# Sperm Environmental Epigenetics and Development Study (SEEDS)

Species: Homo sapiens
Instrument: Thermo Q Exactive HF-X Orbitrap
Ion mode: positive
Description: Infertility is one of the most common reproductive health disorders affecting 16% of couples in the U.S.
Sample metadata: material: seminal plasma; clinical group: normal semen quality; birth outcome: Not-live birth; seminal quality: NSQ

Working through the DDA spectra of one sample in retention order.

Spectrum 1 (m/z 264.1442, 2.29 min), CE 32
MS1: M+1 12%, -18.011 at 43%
70.0650	11
72.0808	6
84.0442	21	C4H6NO+ loss of C7H16O5
84.0804	6
86.0963	19	C5H12N+ loss of C6H10O6
112.1119	8	C7H14N+ loss of C4H8O6
115.0079	5
126.0546	12	C6H8NO2+ loss of C5H14O4
129.1024	9
130.0503	6	C5H8NO3+ loss of C6H14O3
130.9807	6
140.1064	30	C8H14NO+ loss of C3H8O5
155.0502	5
164.1071	14	C10H14NO+ loss of CH8O5
173.9608	6
182.1176	100	C10H16NO2+ loss of CH6O4
186.1130	49	C9H16NO3+ loss of C2H6O3
191.9742	13
198.1137	30
200.1281	64	C10H18NO3+ loss of CH2O2 + H2O
210.1134	8	C11H16NO3+ loss of 3 H2O
218.1389	16	C10H20NO4+ loss of CH2O2
228.1238	83	C11H18NO4+ loss of 2 H2O
246.1332	83	C11H20NO5+ loss of H2O
264.1479	29
Interpretation: Level 3: related to the [M+H]+ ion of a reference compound, CC(C)CC(NC(C=O)C(O)C(O)C(O)CO)C(=O)O, with -CH2O (-30.0106 Da). Ion C11H22NO6+, neutral C11H21NO6. The scaffold is a hypothesis.

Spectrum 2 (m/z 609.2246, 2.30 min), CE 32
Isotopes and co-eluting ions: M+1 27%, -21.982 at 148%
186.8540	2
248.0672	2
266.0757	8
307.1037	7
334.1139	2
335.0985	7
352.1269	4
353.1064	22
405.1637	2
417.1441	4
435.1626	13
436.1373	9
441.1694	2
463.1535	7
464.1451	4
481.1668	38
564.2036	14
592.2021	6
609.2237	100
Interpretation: No confident match or formula.

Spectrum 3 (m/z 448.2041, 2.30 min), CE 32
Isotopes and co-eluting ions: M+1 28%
60.0450	12	C2H6NO+
72.0810	8	C4H10N+
74.0606	7	C3H8NO+
84.0443	18	C4H6NO+
84.0808	21	C5H10N+
101.0718	9	C4H9N2O+
105.0662	8	C3H9N2O2+
110.0715	58	C5H8N3+
127.0867	5	C6H11N2O+
129.1021	13	C6H13N2O+
130.0498	20	C5H8NO3+
142.0865	9	C7H12NO2+
147.0765	52	C5H11N2O3+
170.0468	5
181.0625	5
187.1085	48	C8H15N2O3+
187.1453	17
195.0857	4	C7H15O6+
199.0729	9
215.1027	13	C9H15N2O4+
216.0992	12
217.0827	24	C8H13N2O5+
234.1086	100	C8H16N3O5+
234.1591	6
Interpretation: C17H30N5O9+; most likely C17H29N5O9 as [M+H]+. No structure assigned. Class: Polypeptides.
Possible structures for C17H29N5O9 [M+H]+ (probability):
CC(C)C(NC(=O)C(N)CC(=O)O)C(=O)NC(CO)C(=O)NC(CCC(N)=O)C(=O)O (in silico): 15%
not listed: 85%
